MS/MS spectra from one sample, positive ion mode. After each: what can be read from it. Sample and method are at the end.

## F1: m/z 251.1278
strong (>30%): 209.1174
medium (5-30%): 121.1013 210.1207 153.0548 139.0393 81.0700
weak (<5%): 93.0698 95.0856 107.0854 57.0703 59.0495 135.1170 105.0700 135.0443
Composition C14H19O4+; not identified further. RT = 273 s.
Assigned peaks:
  m/z 81.0700 C6H9+
  m/z 93.0698 C7H9+
  m/z 121.1013 C9H13+
  m/z 139.0393 C7H7O3+
  m/z 153.0548 C8H9O3+ (C6H10O lost)
  m/z 209.1174 C12H17O3+ (C2H2O lost)
Structure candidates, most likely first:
  CCCCCc1oc(CCC(=O)O)c(C(=O)O)c1C as [M+H-H2O]+: 12%
  (7-methoxy-2,2-dimethyl-3,4-dihydrochromen-6-yl) acetate, COc1cc2c(cc1OC(C)=O)CCC(C)(C)O2 as [M+H]+: 10%
  other: 78%

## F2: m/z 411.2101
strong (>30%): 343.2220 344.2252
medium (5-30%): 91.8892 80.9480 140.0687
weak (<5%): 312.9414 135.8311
Unknown. RT = 368 s

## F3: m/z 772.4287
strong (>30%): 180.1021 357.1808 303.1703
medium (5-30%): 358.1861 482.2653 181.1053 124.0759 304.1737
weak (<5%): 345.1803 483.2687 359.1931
Unknown. RT = 257 s

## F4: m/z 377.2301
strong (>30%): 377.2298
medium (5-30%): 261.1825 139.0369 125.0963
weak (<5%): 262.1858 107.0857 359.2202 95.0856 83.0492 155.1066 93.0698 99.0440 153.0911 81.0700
Likely formula C20H34O5 ([M+Na]+, ion C20H34NaO5+). RT = 221 s.
Assigned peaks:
  m/z 81.0700 C6H9+
  m/z 83.0492 C5H7O+
  m/z 93.0698 C7H9+
  m/z 95.0856 C7H11+
  m/z 99.0440 C5H7O2+
  m/z 107.0857 C8H11+
  m/z 125.0963 C8H13O+
  m/z 139.0369 C5H8NaO3+
  m/z 153.0911 C9H13O2+
  m/z 155.1066 C9H15O2+
  m/z 261.1825 C15H26NaO2+
  m/z 359.2202 C20H32NaO4+ (H2O lost)
  m/z 377.2298 C20H34NaO5+ precursor

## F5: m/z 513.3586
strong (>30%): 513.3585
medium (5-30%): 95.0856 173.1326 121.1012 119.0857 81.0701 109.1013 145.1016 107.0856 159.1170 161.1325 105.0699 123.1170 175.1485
Likely formula C32H48O5 ([M+H]+, ion C32H49O5+). Class: Prenol lipids. RT = 410 s.
Assigned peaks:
  m/z 81.0701 C6H9+
  m/z 95.0856 C7H11+
  m/z 105.0699 C8H9+
  m/z 107.0856 C8H11+
  m/z 109.1013 C8H13+
  m/z 119.0857 C9H11+
  m/z 121.1012 C9H13+
  m/z 123.1170 C9H15+
  m/z 145.1016 C11H13+
  m/z 159.1170 C12H15+
  m/z 161.1325 C12H17+
  m/z 173.1326 C13H17+
  m/z 175.1485 C13H19+
  m/z 513.3585 C32H49O5+ precursor
Structure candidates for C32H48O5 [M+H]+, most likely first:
  AKBA, CC(=O)OC1CCC2(C)C(CCC3(C)C2C(=O)C=C2C4C(C)C(C)CCC4(C)CCC23C)C1(C)C(=O)O: 10%
  CC(=O)OC1CCC2(C)C(CCC3(C)C2C(=O)C=C2C4CC(C)(C)CCC4(C)CCC23C)C1(C)C(=O)O: 4%
  other: 86%

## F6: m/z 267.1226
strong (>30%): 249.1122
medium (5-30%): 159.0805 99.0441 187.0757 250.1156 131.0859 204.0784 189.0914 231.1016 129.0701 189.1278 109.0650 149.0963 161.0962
Composition C14H19O5+; not identified further. RT = 166 s.
Assigned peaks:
  m/z 99.0441 C5H7O2+
  m/z 109.0650 C7H9O+
  m/z 129.0701 C10H9+
  m/z 131.0859 C10H11+
  m/z 149.0963 C10H13O+
  m/z 159.0805 C11H11O+
  m/z 161.0962 C11H13O+
  m/z 187.0757 C12H11O2+ (C2H8O3 lost)
  m/z 189.0914 C12H13O2+ (C2H6O3 lost)
  m/z 189.1278 C13H17O+ (CH2O4 lost)
  m/z 231.1016 C14H15O3+ (2 H2O lost)
  m/z 249.1122 C14H17O4+ (H2O lost)

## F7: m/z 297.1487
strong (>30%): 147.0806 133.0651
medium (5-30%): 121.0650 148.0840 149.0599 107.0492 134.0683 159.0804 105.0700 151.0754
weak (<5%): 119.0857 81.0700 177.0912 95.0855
Composition C19H21O3+; not identified further. RT = 223 s.
Assigned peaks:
  m/z 105.0700 C8H9+
  m/z 107.0492 C7H7O+
  m/z 121.0650 C8H9O+
  m/z 133.0651 C9H9O+
  m/z 147.0806 C10H11O+
  m/z 149.0599 C9H9O2+
  m/z 151.0754 C9H11O2+
  m/z 159.0804 C11H11O+

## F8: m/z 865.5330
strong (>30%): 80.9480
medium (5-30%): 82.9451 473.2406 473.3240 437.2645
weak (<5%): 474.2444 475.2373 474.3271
No annotation. RT = 299 s

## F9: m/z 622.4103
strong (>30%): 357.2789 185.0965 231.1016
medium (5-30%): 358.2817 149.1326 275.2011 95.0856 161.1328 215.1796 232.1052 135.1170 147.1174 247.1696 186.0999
Likely formula C38H52O6 ([M+NH4]+, ion C38H56NO6+). Class: Steroids and steroid derivatives. RT = 410 s.
Assigned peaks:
  m/z 95.0856 C7H11+
  m/z 135.1170 C10H15+
  m/z 147.1174 C11H15+
  m/z 149.1326 C11H17+
  m/z 161.1328 C12H17+
  m/z 185.0965 C13H13O+
  m/z 215.1796 C16H23+
  m/z 231.1016 C14H15O3+
  m/z 247.1696 C16H23O2+
  m/z 275.2011 C18H27O2+
  m/z 357.2789 C24H37O2+
Structure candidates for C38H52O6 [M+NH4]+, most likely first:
  COc1ccc2cc(C(C)C(=O)OC3CCC4(C)C(C3)CC(O)C3C4CCC4(C)C(C(C)CCC(=O)O)CCC34)ccc2c1 (in silico): 9%
  COc1ccc2cc(C(C)C(=O)OC3CCC4(C)C(CCC5C4CC(O)C4(C)C(C(C)CCC(=O)O)CCC54)C3)ccc2c1 (in silico): 3%
  other: 88%

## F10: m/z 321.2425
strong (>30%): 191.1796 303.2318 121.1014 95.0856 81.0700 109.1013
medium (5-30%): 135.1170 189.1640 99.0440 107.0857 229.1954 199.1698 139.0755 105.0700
Level 3: related to the [M+H]+ ion of Sclareolide, CC1(C)CCCC2(C)C1CCC1(C)OC(=O)CC12, with +C4H6O (+70.0419 Da). Likely C20H32O3, observed as [M+H]+. The link is tentative. RT = 272 s.
Assigned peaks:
  m/z 81.0700 C6H9+
  m/z 95.0856 C7H11+
  m/z 107.0857 C8H11+
  m/z 109.1013 C8H13+
  m/z 121.1014 C9H13+
  m/z 135.1170 C10H15+
  m/z 139.0755 C8H11O2+
  m/z 189.1640 C14H21+
  m/z 191.1796 C14H23+
  m/z 303.2318 C20H31O2+ (H2O lost)

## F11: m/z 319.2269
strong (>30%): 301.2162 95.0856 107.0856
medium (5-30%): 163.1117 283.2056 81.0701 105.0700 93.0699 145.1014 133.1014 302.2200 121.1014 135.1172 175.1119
Composition C20H31O3+; not identified further. RT = 256 s.
Assigned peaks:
  m/z 81.0701 C6H9+
  m/z 93.0699 C7H9+
  m/z 95.0856 C7H11+
  m/z 105.0700 C8H9+
  m/z 107.0856 C8H11+
  m/z 121.1014 C9H13+
  m/z 133.1014 C10H13+
  m/z 135.1172 C10H15+
  m/z 145.1014 C11H13+
  m/z 163.1117 C11H15O+
  m/z 175.1119 C12H15O+
  m/z 283.2056 C20H27O+ (2 H2O lost)
  m/z 301.2162 C20H29O2+ (H2O lost)

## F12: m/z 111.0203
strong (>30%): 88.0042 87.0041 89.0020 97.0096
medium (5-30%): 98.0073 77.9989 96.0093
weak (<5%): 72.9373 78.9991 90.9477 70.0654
Unknown. RT = 367 s

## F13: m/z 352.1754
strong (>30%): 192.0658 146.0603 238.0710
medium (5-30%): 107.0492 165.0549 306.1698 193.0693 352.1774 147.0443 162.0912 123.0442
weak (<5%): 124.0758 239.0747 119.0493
Likely formula C18H25NO6 ([M+H]+, ion C18H26NO6+). Class: Carboxylic acids and derivatives. RT = 164 s.
Assigned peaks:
  m/z 107.0492 C7H7O+
  m/z 123.0442 C7H7O2+
  m/z 124.0758 C7H10NO+
  m/z 146.0603 C9H8NO+
  m/z 147.0443 C9H7O2+
  m/z 162.0912 C10H12NO+
  m/z 165.0549 C9H9O3+
  m/z 192.0658 C10H10NO3+
  m/z 238.0710 C11H12NO5+
  m/z 306.1698 C17H24NO4+ (CH2O2 lost)
  m/z 352.1774 C18H26NO6+ precursor

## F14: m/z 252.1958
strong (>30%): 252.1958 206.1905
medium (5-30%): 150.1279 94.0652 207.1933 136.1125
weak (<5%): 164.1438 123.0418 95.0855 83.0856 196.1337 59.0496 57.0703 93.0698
Composition C15H26NO2+; not identified further. RT = 335 s.
Assigned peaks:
  m/z 57.0703 C4H9+
  m/z 59.0496 C3H7O+
  m/z 83.0856 C6H11+
  m/z 93.0698 C7H9+
  m/z 94.0652 C6H8N+
  m/z 95.0855 C7H11+
  m/z 136.1125 C9H14N+
  m/z 150.1279 C10H16N+
  m/z 164.1438 C11H18N+ (C4H8O2 lost)
  m/z 196.1337 C11H18NO2+ (C4H8 lost)
  m/z 206.1905 C14H24N+ (CH2O2 lost)
  m/z 252.1958 C15H26NO2+ precursor

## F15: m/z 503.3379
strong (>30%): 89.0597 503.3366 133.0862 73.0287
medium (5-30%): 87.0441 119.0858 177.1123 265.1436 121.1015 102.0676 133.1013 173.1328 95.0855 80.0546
Composition C30H47O6+; not identified further. RT = 221 s.
Assigned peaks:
  m/z 73.0287 C3H5O2+
  m/z 87.0441 C4H7O2+
  m/z 95.0855 C7H11+
  m/z 119.0858 C9H11+
  m/z 121.1015 C9H13+
  m/z 133.1013 C10H13+
  m/z 173.1328 C13H17+
  m/z 265.1436 C15H21O4+
  m/z 503.3366 C30H47O6+ precursor

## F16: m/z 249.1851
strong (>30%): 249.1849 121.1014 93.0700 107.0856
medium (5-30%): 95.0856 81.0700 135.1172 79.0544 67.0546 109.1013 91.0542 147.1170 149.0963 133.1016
Composition C16H25O2+; not identified further. RT = 236 s.
Assigned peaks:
  m/z 67.0546 C5H7+
  m/z 79.0544 C6H7+
  m/z 81.0700 C6H9+
  m/z 91.0542 C7H7+
  m/z 93.0700 C7H9+
  m/z 95.0856 C7H11+
  m/z 107.0856 C8H11+
  m/z 109.1013 C8H13+
  m/z 121.1014 C9H13+
  m/z 133.1016 C10H13+
  m/z 135.1172 C10H15+
  m/z 147.1170 C11H15+
  m/z 149.0963 C10H13O+
  m/z 249.1849 C16H25O2+ precursor

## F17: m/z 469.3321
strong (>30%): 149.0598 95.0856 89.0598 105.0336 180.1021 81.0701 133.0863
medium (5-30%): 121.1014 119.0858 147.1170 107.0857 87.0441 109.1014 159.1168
Composition C30H45O4+; not identified further. RT = 238 s.
Assigned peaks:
  m/z 81.0701 C6H9+
  m/z 87.0441 C4H7O2+
  m/z 95.0856 C7H11+
  m/z 105.0336 C7H5O+
  m/z 107.0857 C8H11+
  m/z 109.1014 C8H13+
  m/z 119.0858 C9H11+
  m/z 121.1014 C9H13+
  m/z 147.1170 C11H15+
  m/z 149.0598 C9H9O2+
  m/z 159.1168 C12H15+
Structure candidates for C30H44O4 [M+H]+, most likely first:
  CC1(C(=O)O)CCC2(C)CCC3(C)C(=C2C1)CC(=O)C1C2(C)CCC(=O)C(C)(C)C2CCC13C: 6%
  CC1=CCCC(C)=CCOC(=O)C(C)=CCCC(C)=CCCC(C)=CCOC(=O)C(C)=CCC1: 4%
  3,23-Dioxocycloart-24-en-26-oic acid, CC(=CC(=O)CC(C)C1CCC2(C)C3CCC4C(C)(C)C(=O)CCC45CC35CCC12C)C(=O)O: 3%
  other: 87%

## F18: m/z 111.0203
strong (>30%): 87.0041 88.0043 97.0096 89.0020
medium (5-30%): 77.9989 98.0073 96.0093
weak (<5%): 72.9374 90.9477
Not annotated. RT = 351 s

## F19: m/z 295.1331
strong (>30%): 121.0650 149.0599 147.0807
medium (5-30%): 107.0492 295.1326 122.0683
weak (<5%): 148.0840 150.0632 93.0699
Composition C19H19O3+; not identified further. RT = 249 s.
Assigned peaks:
  m/z 107.0492 C7H7O+
  m/z 121.0650 C8H9O+
  m/z 147.0807 C10H11O+
  m/z 149.0599 C9H9O2+
  m/z 295.1326 C19H19O3+ precursor

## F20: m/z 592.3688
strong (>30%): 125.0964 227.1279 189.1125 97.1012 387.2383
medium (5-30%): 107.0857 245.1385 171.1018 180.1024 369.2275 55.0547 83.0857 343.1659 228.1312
Composition C29H54NO11+; not identified further. RT = 283 s.
Assigned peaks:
  m/z 55.0547 C4H7+
  m/z 83.0857 C6H11+
  m/z 97.1012 C7H13+
  m/z 107.0857 C8H11+
  m/z 125.0964 C8H13O+
  m/z 171.1018 C9H15O3+
  m/z 180.1024 C10H14NO2+
  m/z 189.1125 C9H17O4+
  m/z 227.1279 C12H19O4+
  m/z 245.1385 C12H21O5+
  m/z 369.2275 C20H33O6+
  m/z 387.2383 C20H35O7+

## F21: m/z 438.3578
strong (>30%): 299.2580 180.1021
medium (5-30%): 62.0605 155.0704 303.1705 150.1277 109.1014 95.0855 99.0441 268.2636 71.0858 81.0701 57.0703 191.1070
Composition C26H48NO4+; not identified further. RT = 299 s.
Assigned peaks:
  m/z 57.0703 C4H9+
  m/z 62.0605 C2H8NO+
  m/z 71.0858 C5H11+
  m/z 81.0701 C6H9+
  m/z 95.0855 C7H11+
  m/z 99.0441 C5H7O2+
  m/z 109.1014 C8H13+
  m/z 150.1277 C10H16N+
  m/z 155.0704 C8H11O3+
  m/z 180.1021 C10H14NO2+
  m/z 191.1070 C12H15O2+
  m/z 268.2636 C17H34NO+
  m/z 299.2580 C18H35O3+
Structure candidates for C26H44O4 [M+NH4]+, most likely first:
  Obeticholic acid, CCC1C(O)C2C3CCC(C(C)CCC(=O)O)C3(C)CCC2C2(C)CCC(O)CC12: 14%
  other: 86%

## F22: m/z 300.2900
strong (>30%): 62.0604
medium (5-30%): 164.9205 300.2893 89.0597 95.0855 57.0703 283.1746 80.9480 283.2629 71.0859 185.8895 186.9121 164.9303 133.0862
N-acylethanolamine; NAE 16:0; C18H37NO2; [M+H]+. Branching and the place of the chain on the backbone are not determined. RT = 373 s.
Assigned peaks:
  m/z 57.0703 C4H9+
  m/z 62.0604 C2H8NO+
  m/z 71.0859 C5H11+
  m/z 95.0855 C7H11+
  m/z 283.2629 C18H35O2+ (NH3 lost)
  m/z 300.2893 C18H38NO2+ precursor

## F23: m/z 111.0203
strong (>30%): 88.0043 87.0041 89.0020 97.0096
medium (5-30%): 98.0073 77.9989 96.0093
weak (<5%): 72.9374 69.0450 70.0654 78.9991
No confident match or formula. RT = 377 s

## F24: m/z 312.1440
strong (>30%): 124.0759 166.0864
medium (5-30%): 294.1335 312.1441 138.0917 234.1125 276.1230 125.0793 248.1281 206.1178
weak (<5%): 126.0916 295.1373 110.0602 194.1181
Composition C15H22NO6+; not identified further. RT = 179 s.
Assigned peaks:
  m/z 124.0759 C7H10NO+
  m/z 126.0916 C7H12NO+
  m/z 138.0917 C8H12NO+
  m/z 166.0864 C9H12NO2+
  m/z 206.1178 C12H16NO2+
  m/z 234.1125 C13H16NO3+ (C2H6O3 lost)
  m/z 248.1281 C14H18NO3+ (CH2O2 + H2O lost)
  m/z 276.1230 C15H18NO4+ (2 H2O lost)
  m/z 294.1335 C15H20NO5+ (H2O lost)
  m/z 312.1441 C15H22NO6+ precursor

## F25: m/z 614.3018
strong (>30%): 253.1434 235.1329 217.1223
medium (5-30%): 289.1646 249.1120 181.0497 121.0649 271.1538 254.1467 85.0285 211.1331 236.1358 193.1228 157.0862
Likely formula C26H44O15 ([M+NH4]+, ion C26H48NO15+). Class: Fatty Acyls. RT = 166 s.
Assigned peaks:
  m/z 85.0285 C4H5O2+
  m/z 121.0649 C8H9O+
  m/z 157.0862 C8H13O3+
  m/z 181.0497 C9H9O4+
  m/z 193.1228 C12H17O2+
  m/z 211.1331 C12H19O3+
  m/z 217.1223 C14H17O2+
  m/z 235.1329 C14H19O3+
  m/z 249.1120 C14H17O4+
  m/z 253.1434 C14H21O4+
  m/z 271.1538 C14H23O5+
  m/z 289.1646 C14H25O6+

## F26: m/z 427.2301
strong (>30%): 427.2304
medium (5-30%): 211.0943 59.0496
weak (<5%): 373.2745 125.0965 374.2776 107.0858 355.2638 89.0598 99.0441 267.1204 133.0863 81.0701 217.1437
Likely formula C20H36O8 ([M+Na]+, ion C20H36NaO8+). RT = 233 s.
Assigned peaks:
  m/z 59.0496 C3H7O+
  m/z 81.0701 C6H9+
  m/z 89.0598 C4H9O2+
  m/z 99.0441 C5H7O2+
  m/z 107.0858 C8H11+
  m/z 125.0965 C8H13O+
  m/z 133.0863 C6H13O3+
  m/z 211.0943 C9H16NaO4+
  m/z 217.1437 C11H21O4+
  m/z 267.1204 C12H20NaO5+
  m/z 427.2304 C20H36NaO8+ precursor

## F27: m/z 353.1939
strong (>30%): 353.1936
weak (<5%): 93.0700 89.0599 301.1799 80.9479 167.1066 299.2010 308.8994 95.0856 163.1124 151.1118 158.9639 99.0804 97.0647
Likely formula C17H30O6 ([M+Na]+, ion C17H30NaO6+). This ion alone may not settle the call. RT = 264 s.
Assigned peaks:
  m/z 89.0599 C4H9O2+
  m/z 93.0700 C7H9+
  m/z 95.0856 C7H11+
  m/z 97.0647 C6H9O+
  m/z 99.0804 C6H11O+
  m/z 151.1118 C10H15O+
  m/z 163.1124 C11H15O+
  m/z 167.1066 C10H15O2+
  m/z 353.1936 C17H30NaO6+ precursor

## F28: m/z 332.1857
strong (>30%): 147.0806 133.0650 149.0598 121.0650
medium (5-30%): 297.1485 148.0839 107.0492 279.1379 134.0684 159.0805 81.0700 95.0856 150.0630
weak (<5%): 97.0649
Likely formula C19H22O4 ([M+NH4]+, ion C19H26NO4+). Class: Diarylheptanoids. RT = 224 s.
Assigned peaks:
  m/z 81.0700 C6H9+
  m/z 95.0856 C7H11+
  m/z 97.0649 C6H9O+
  m/z 107.0492 C7H7O+
  m/z 121.0650 C8H9O+
  m/z 133.0650 C9H9O+
  m/z 147.0806 C10H11O+
  m/z 149.0598 C9H9O2+
  m/z 159.0805 C11H11O+
  m/z 279.1379 C19H19O2+ (2 H2O + NH3 lost)
  m/z 297.1485 C19H21O3+ (H2O + NH3 lost)

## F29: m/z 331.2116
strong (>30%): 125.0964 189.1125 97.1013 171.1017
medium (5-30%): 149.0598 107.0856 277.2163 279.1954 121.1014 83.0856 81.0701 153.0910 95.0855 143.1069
Likely formula C17H30O6 ([M+H]+, ion C17H31O6+). RT = 263 s.
Assigned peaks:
  m/z 81.0701 C6H9+
  m/z 83.0856 C6H11+
  m/z 95.0855 C7H11+
  m/z 97.1013 C7H13+
  m/z 107.0856 C8H11+
  m/z 121.1014 C9H13+
  m/z 125.0964 C8H13O+
  m/z 143.1069 C8H15O2+
  m/z 149.0598 C9H9O2+
  m/z 153.0910 C9H13O2+
  m/z 171.1017 C9H15O3+
  m/z 189.1125 C9H17O4+
Structure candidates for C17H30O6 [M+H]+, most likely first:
  O=C(O)CCCCCCCOC(=O)CCCCCCCC(=O)O (in silico): 10%
  other: 90%

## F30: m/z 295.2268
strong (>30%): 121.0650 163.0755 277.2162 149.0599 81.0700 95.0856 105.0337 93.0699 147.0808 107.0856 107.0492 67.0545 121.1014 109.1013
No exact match. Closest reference: FA 18:3;O2 ([M+H-H2O]+ 293.2111), shifted by +2.0157 (+H2). Ion formula C18H31O3+. The scaffold is a hypothesis. RT = 254 s.
Assigned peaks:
  m/z 67.0545 C5H7+
  m/z 81.0700 C6H9+
  m/z 93.0699 C7H9+
  m/z 95.0856 C7H11+
  m/z 107.0492 C7H7O+
  m/z 107.0856 C8H11+
  m/z 109.1013 C8H13+
  m/z 121.0650 C8H9O+
  m/z 121.1014 C9H13+
  m/z 277.2162 C18H29O2+ (H2O lost)

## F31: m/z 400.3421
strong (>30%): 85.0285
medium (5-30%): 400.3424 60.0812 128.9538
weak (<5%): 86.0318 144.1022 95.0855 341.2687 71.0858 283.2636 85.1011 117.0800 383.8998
Composition C23H46NO4+; not identified further. Class: Fatty Acyls. RT = 321 s.
Assigned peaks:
  m/z 60.0812 C3H10N+
  m/z 85.0285 C4H5O2+
  m/z 400.3424 C23H46NO4+ precursor

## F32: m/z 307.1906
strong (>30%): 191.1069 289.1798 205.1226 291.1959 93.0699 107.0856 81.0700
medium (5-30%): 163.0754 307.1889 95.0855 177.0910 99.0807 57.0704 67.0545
Composition C18H27O4+; not identified further. RT = 266 s.
Assigned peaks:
  m/z 57.0704 C4H9+
  m/z 67.0545 C5H7+
  m/z 81.0700 C6H9+
  m/z 93.0699 C7H9+
  m/z 95.0855 C7H11+
  m/z 99.0807 C6H11O+
  m/z 107.0856 C8H11+
  m/z 163.0754 C10H11O2+
  m/z 177.0910 C11H13O2+
  m/z 191.1069 C12H15O2+
  m/z 205.1226 C13H17O2+
  m/z 289.1798 C18H25O3+ (H2O lost)
  m/z 307.1889 C18H27O4+ precursor

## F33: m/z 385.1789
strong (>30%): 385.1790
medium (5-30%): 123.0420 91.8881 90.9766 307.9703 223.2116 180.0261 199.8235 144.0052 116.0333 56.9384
Unknown. RT = 374 s

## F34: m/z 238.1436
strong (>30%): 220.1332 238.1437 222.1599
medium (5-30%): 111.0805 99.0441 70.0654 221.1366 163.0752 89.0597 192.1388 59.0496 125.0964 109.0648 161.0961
Composition C13H20NO3+; not identified further. RT = 152 s.
Assigned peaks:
  m/z 59.0496 C3H7O+
  m/z 99.0441 C5H7O2+
  m/z 109.0648 C7H9O+
  m/z 111.0805 C7H11O+
  m/z 125.0964 C8H13O+
  m/z 161.0961 C11H13O+ (C2H7NO2 lost)
  m/z 163.0752 C10H11O2+ (C3H9NO lost)
  m/z 192.1388 C12H18NO+ (CH2O2 lost)
  m/z 220.1332 C13H18NO2+ (H2O lost)
  m/z 238.1437 C13H20NO3+ precursor

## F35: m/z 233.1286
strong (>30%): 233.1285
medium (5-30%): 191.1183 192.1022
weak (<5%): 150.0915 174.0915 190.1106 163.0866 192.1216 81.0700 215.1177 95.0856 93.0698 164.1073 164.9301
Composition C13H17N2O2+; not identified further. RT = 261 s.
Assigned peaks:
  m/z 81.0700 C6H9+
  m/z 93.0698 C7H9+
  m/z 95.0856 C7H11+
  m/z 150.0915 C9H12NO+ (C4H5NO lost)
  m/z 163.0866 C9H11N2O+ (C4H6O lost)
  m/z 164.1073 C10H14NO+ (C3H3NO lost)
  m/z 174.0915 C11H12NO+ (C2H5NO lost)
  m/z 190.1106 C11H14N2O+•
  m/z 191.1183 C11H15N2O+ (C2H2O lost)
  m/z 192.1022 C11H14NO2+ (C2H3N lost)
  m/z 215.1177 C13H15N2O+ (H2O lost)
  m/z 233.1285 C13H17N2O2+ precursor

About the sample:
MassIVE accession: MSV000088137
